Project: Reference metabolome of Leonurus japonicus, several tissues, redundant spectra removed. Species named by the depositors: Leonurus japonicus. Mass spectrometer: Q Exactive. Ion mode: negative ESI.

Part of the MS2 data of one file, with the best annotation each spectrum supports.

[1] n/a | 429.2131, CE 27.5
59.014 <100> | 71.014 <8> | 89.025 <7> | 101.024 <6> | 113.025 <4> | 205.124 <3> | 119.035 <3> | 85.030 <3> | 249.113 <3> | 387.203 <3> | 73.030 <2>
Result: The ion is C21H33O9-. Estimated probability 1.00.
Peak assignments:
- 101.024 = C4H5O3-
- 89.025 = C3H5O3-
- 71.014 = C3H3O2-
- 59.014 = C2H3O2-

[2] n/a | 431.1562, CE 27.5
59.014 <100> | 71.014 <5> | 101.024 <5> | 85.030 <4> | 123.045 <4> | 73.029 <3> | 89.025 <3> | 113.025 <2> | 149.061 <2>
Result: The ion is C19H27O11-. Estimated probability 1.00.
Peak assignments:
- 123.045 = C7H7O2-
- 101.024 = C4H5O3-
- 85.030 = C4H5O2-
- 71.014 = C3H3O2-
- 59.014 = C2H3O2-

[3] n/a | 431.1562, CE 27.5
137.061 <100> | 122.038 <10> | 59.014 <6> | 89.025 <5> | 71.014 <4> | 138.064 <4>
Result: The ion is C19H27O11-. Likely class: Organooxygen compounds. Estimated probability 1.00.
Peak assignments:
- 137.061 = C8H9O2-
- 89.025 = C3H5O3-
- 71.014 = C3H3O2-
- 59.014 = C2H3O2-

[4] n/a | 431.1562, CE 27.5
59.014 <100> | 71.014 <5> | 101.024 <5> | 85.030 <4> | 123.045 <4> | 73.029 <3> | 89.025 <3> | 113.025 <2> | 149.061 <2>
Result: The ion is C19H27O11-. Estimated probability 1.00.
Peak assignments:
- 123.045 = C7H7O2-
- 101.024 = C4H5O3-
- 85.030 = C4H5O2-
- 71.014 = C3H3O2-
- 59.014 = C2H3O2-

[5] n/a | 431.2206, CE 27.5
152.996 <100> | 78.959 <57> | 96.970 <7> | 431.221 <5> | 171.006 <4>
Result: Lipid LPA 18:3 (C21H37O7P, [M-H]-); chains and positions are not fixed. Estimated probability 0.97.
Peak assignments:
- 431.221 = precursor
- 171.006 = C3H8O6P-
- 152.996 = C3H6O5P-
- 96.970 = H2O4P-
- 78.959 = O3P-

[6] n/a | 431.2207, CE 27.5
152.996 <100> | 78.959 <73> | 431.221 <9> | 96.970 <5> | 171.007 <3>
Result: Lipid LPA 18:3 (C21H37O7P, [M-H]-); chains and positions are not fixed. Estimated probability 0.97.
Peak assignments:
- 431.221 = precursor
- 152.996 = C3H6O5P-
- 96.970 = H2O4P-
- 78.959 = O3P-

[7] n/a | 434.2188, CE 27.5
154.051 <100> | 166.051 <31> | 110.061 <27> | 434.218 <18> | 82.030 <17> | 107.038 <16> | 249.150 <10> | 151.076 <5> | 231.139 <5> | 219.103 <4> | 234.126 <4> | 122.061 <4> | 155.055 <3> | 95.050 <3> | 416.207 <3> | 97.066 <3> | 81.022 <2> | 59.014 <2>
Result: C23H32NO7-; most likely C23H33NO7 as [M-H]-. No structure assigned. Estimated probability 0.72.
Peak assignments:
- 434.218 = precursor
- 249.150 = C15H21O3-
- 231.139 = C15H19O2-
- 166.051 = C8H8NO3-
- 154.051 = C7H8NO3-
- 151.076 = C9H11O2-
- 110.061 = C6H8NO-
- 107.038 = C6H5NO-•
- 82.030 = C4H4NO-
Ranked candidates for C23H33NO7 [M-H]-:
- CC(=CCCC1=CC(=O)N(CC(=O)O)C1)CCC=C(C)CCCC(CC(=O)O)C(=O)O (in silico) (10%)
- CC(=CCCC(=CCCC1=CC(=O)N(CC(=O)O)C1)C(=O)O)CCCC(C)CC(=O)O (in silico) (6%)
- something else (84%)

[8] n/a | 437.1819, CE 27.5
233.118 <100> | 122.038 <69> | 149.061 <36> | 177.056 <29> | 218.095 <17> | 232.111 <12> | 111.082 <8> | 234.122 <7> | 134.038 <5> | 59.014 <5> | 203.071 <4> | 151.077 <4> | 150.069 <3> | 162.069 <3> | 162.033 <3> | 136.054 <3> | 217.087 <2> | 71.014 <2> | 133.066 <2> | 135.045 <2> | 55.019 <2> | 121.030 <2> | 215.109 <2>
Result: C22H29O9-; most likely C22H30O9 as [M-H]-. No structure assigned. Estimated probability 0.71.
Peak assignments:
- 233.118 = C14H17O3-
- 232.111 = C14H16O3-•
- 218.095 = C13H14O3-•
- 203.071 = C12H11O3-
- 177.056 = C10H9O3-
- 151.077 = C9H11O2-
- 149.061 = C9H9O2-
- 122.038 = C7H6O2-•
- 111.082 = C7H11O-
- 59.014 = C2H3O2-

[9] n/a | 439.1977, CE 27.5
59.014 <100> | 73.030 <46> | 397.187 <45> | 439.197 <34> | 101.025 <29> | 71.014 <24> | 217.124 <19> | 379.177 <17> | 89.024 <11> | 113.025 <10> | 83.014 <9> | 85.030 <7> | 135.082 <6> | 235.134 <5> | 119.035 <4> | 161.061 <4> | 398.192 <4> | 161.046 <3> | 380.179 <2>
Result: The ion is C22H31O9-. Estimated probability 0.99.
Peak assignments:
- 439.197 = precursor
- 397.187 = C20H29O8- loss of C2H2O
- 379.177 = C20H27O7- loss of C2H4O2
- 235.134 = C14H19O3-
- 217.124 = C14H17O2-
- 161.061 = C10H9O2-
- 135.082 = C9H11O-
- 119.035 = C4H7O4-
- 113.025 = C5H5O3-
- 101.025 = C4H5O3-
- 89.024 = C3H5O3-
- 85.030 = C4H5O2-
- 83.014 = C4H3O2-
- 73.030 = C3H5O2-
- 71.014 = C3H3O2-
- 59.014 = C2H3O2-

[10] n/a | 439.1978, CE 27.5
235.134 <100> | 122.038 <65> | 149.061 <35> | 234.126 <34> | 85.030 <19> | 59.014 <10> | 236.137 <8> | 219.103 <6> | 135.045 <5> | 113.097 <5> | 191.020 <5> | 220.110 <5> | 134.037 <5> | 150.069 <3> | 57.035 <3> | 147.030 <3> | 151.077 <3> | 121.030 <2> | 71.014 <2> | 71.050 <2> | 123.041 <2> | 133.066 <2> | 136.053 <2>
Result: Best ion formula, uncertain: C22H31O9-. Estimated probability 0.82.
Peak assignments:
- 235.134 = C14H19O3-
- 234.126 = C14H18O3-•
- 219.103 = C13H15O3-
- 191.020 = C6H7O7-
- 149.061 = C9H9O2-
- 135.045 = C8H7O2-
- 122.038 = C7H6O2-•
- 113.097 = C7H13O-
- 85.030 = C4H5O2-
- 59.014 = C2H3O2-

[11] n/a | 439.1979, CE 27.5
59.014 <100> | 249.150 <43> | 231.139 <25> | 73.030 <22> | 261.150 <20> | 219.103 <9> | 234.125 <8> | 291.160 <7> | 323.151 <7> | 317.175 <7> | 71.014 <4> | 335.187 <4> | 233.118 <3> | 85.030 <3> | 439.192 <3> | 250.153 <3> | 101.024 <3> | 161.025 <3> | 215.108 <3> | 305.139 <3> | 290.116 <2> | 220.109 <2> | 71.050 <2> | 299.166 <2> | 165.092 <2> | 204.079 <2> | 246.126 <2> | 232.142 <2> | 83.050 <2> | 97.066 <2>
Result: Best ion formula, uncertain: C22H31O9-. Estimated probability 0.81.
Peak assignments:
- 335.187 = C19H27O5-
- 323.151 = C17H23O6-
- 317.175 = C19H25O4-
- 291.160 = C17H23O4-
- 261.150 = C16H21O3-
- 249.150 = C15H21O3-
- 231.139 = C15H19O2-
- 219.103 = C13H15O3-
- 73.030 = C3H5O2-
- 71.014 = C3H3O2-
- 59.014 = C2H3O2-

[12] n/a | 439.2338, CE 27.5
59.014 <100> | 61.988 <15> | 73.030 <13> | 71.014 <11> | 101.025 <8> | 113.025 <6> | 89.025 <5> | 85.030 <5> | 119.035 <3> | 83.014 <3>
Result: The ion is C23H35O8-. Likely class: Prenol lipids. Estimated probability 0.99.
Peak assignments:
- 113.025 = C5H5O3-
- 101.025 = C4H5O3-
- 89.025 = C3H5O3-
- 85.030 = C4H5O2-
- 73.030 = C3H5O2-
- 71.014 = C3H3O2-
- 59.014 = C2H3O2-
